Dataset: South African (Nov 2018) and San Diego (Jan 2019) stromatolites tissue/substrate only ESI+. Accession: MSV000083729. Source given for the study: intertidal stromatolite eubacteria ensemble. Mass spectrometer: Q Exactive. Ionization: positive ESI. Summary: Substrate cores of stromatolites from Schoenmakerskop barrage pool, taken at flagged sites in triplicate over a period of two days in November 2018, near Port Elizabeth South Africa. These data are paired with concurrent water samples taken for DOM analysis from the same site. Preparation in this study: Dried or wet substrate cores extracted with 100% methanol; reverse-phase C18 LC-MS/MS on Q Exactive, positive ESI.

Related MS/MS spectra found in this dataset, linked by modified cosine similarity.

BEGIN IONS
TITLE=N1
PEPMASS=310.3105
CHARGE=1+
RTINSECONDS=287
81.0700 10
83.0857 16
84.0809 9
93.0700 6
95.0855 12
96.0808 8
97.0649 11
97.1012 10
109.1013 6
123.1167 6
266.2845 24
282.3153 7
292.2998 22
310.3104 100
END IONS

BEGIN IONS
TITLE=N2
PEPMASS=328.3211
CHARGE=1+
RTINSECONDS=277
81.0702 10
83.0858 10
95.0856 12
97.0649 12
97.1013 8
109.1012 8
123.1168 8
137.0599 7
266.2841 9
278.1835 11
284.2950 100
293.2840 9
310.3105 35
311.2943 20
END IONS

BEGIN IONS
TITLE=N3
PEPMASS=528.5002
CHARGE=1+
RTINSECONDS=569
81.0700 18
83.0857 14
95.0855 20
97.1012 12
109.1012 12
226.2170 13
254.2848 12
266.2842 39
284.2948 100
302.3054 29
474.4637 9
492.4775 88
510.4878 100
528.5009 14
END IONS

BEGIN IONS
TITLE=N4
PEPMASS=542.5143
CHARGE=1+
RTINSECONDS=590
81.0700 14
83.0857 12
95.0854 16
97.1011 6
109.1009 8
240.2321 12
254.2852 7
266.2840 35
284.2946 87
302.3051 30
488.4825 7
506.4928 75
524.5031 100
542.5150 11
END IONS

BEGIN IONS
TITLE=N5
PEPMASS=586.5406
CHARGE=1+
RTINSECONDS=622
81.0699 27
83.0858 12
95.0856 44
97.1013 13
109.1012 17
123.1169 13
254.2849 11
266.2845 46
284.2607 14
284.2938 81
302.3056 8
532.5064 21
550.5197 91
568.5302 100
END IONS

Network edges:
N3 to N5: +58.0404, +C3H6O
N4 to N5: +44.0262, +C2H4O
N2 to N3: +200.1791, +C12H24O2
N1 to N2: +18.0107, +H2O

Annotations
N5: Likely formula C35H71NO5 ([M+H]+, ion C35H72NO5+). Confidence 0.99.
N3: Likely formula C32H65NO4 ([M+H]+, ion C32H66NO4+).
N4: Likely formula C33H67NO4 ([M+H]+, ion C33H68NO4+). Likely class: Sphingolipids.
N2: Likely formula C20H41NO2 ([M+H]+, ion C20H42NO2+).
N1: Main product ions: 292.2998 C20H38N+, 266.2845 C18H36N+, 97.1012 C7H13+, 97.0649 C6H9O+, 95.0855 C7H11+, 83.0857 C6H11+. Composition C20H40NO+; not identified further. Confidence 0.98.
